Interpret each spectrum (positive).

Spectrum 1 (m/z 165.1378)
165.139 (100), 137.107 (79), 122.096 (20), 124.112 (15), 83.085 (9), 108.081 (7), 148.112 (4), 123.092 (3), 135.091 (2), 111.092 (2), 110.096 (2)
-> Ion formula probably C10H17N2+. RT = 58.4 min.
Fragment ions: 83.085 C6H11+ loss of C4H6N2; 108.081 C7H10N+ loss of C3H7N; 122.096 C8H12N+ loss of C2H5N; 124.112 C8H14N+ loss of C2H3N; 137.107 C8H13N2+ loss of C2H4; 148.112 C10H14N+ loss of NH3; 165.139 C10H17N2+ precursor

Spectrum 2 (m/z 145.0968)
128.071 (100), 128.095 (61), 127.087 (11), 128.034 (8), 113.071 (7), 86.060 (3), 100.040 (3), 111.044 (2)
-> Ion formula C6H13N2O2+; adduct and structure open. RT = 9.9 min.
Fragment ions: 113.071 C5H9N2O+ loss of CH4O; 127.087 C6H11N2O+ loss of H2O; 128.071 C6H10NO2+ loss of NH3

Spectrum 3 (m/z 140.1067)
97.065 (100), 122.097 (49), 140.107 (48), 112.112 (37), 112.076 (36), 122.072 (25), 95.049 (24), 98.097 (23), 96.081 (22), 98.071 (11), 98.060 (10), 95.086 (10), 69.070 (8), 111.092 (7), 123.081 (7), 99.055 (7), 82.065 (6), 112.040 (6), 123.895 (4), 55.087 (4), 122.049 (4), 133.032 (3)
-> Ion formula C8H14NO+; adduct and structure open. RT = 9.8 min.
Fragment ions: 69.070 C5H9+ loss of C3H5NO; 82.065 C5H8N+ loss of C3H6O; 95.049 C6H7O+ loss of C2H7N; 95.086 C7H11+ loss of CH3NO; 96.081 C6H10N+ loss of C2H4O; 97.065 C6H9O+ loss of C2H5N; 98.060 C5H8NO+ loss of C3H6; 98.097 C6H12N+ loss of C2H2O; 112.076 C6H10NO+ loss of C2H4; 112.112 C7H14N+ loss of CO; 122.072 C8H10O+•; 122.097 C8H12N+ loss of H2O; 123.081 C8H11O+ loss of NH3; 140.107 C8H14NO+ precursor

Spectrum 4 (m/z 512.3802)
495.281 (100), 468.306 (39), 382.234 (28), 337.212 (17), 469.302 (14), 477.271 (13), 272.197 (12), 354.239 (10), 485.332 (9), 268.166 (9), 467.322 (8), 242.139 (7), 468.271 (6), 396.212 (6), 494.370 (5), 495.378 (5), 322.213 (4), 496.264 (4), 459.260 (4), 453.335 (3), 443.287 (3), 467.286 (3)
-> No annotation. RT = 39.2 min

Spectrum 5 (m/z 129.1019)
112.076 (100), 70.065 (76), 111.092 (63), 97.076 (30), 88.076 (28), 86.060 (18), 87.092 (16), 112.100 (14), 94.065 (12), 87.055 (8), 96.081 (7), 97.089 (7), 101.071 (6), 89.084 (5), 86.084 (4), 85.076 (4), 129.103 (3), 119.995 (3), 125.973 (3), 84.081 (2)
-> Ion formula C6H13N2O+; adduct and structure open. RT = 11.1 min.
Fragment ions: 70.065 C4H8N+ loss of C2H5NO; 86.060 C4H8NO+ loss of C2H5N; 87.055 C3H7N2O+ loss of C3H6; 87.092 C4H11N2+ loss of C2H2O; 88.076 C4H10NO+ loss of C2H3N; 94.065 C6H8N+ loss of H2O + NH3; 97.076 C5H9N2+ loss of CH4O; 101.071 C4H9N2O+ loss of C2H4; 111.092 C6H11N2+ loss of H2O; 112.076 C6H10NO+ loss of NH3; 129.103 C6H13N2O+ precursor

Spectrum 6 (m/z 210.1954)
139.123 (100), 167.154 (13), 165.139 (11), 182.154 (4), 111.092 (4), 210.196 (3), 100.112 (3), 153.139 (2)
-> Ion formula C12H24N3+; adduct and structure open. RT = 59.4 min.
Fragment ions: 139.123 C8H15N2+ loss of C4H9N; 165.139 C10H17N2+ loss of C2H7N; 167.154 C10H19N2+ loss of C2H5N; 210.196 C12H24N3+ precursor

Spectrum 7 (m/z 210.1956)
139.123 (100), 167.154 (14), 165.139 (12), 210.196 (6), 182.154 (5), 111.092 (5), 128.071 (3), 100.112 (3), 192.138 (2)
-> Ion formula C12H24N3+; adduct and structure open. RT = 58.9 min.
Fragment ions: 111.092 C6H11N2+ loss of C6H13N; 139.123 C8H15N2+ loss of C4H9N; 165.139 C10H17N2+ loss of C2H7N; 167.154 C10H19N2+ loss of C2H5N; 210.196 C12H24N3+ precursor

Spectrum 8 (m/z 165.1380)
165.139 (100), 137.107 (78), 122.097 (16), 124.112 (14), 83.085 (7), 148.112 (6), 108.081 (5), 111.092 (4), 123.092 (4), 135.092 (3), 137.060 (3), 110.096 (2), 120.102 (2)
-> Ion formula probably C10H17N2+. RT = 58.9 min.
Candidates for C10H16N2 [M+H]+, with the chance of each: decanedinitrile, N#CCCCCCCCCC#N (9%); C1=C(C2=NCCCC2)CCCN1 (8%); none of these (83%)
Fragment ions: 83.085 C6H11+ loss of C4H6N2; 108.081 C7H10N+ loss of C3H7N; 111.092 C6H11N2+ loss of C4H6; 122.097 C8H12N+ loss of C2H5N; 123.092 C7H11N2+ loss of C3H6; 124.112 C8H14N+ loss of C2H3N; 137.107 C8H13N2+ loss of C2H4; 148.112 C10H14N+ loss of NH3; 165.139 C10H17N2+ precursor

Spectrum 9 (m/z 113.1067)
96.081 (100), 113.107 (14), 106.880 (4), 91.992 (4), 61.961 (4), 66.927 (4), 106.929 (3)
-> C6H13N2+; most likely C6H12N2 as [M+H]+. No structure assigned. RT = 63.2 min.
Fragment ions: 96.081 C6H10N+ loss of NH3; 113.107 C6H13N2+ precursor

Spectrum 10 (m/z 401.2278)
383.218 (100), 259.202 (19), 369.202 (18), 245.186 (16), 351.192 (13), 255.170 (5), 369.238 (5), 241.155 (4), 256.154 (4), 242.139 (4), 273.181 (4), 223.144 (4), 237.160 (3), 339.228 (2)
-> C19H33N2O7+; most likely C19H32N2O7 as [M+H]+. No structure assigned. RT = 44.1 min.
Fragment ions: 241.155 C12H21N2O3+; 245.186 C12H25N2O3+; 255.170 C13H23N2O3+; 256.154 C13H22NO4+; 259.202 C13H27N2O3+; 351.192 C18H27N2O5+ loss of CH6O2; 369.202 C18H29N2O6+ loss of CH4O; 383.218 C19H31N2O6+ loss of H2O

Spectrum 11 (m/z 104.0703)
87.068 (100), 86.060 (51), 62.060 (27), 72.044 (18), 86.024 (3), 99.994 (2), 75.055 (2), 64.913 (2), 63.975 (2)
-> C4H10NO2+; most likely C4H9NO2 as [M+H]+. No structure assigned. RT = 10.7 min.
Candidates for C4H9NO2 [M+H]+, with the chance of each: N,N-dimethyl-1-oxoethanamine oxide, CC(=O)[N+](C)(C)[O-] (29%); 3-methyl-3-oxido-1,3-oxazolidin-3-ium, C[N+]1([O-])CCOC1 (9%); 4-oxidomorpholin-4-ium, [O-][NH+]1CCOCC1 (4%); 1-nitrobutane, CCCC[N+](=O)[O-] (4%); N-ethyl-N-hydroxyacetamide, CCN(O)C(C)=O (3%); none of these (51%)
Fragment ions: 62.060 C2H8NO+ loss of C2H2O; 72.044 C3H6NO+ loss of CH4O; 86.060 C4H8NO+ loss of H2O

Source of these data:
Source given for the study: environmental samples
Acquired on: LTQ Orbitrap Velos Pro
Sample metadata: microcosm type: abiotic; treatment: DBNPA biocide; time: day 7; health: hydraulic fracturing unimpacted; material: stream water; setting: West Elk stream
Project: The impacts of the biocide 2-2-dibromo-3-nitrilopropionamide on microbial community structure and degradation potential in streams impacted by hydraulic fracturing activity
Tags: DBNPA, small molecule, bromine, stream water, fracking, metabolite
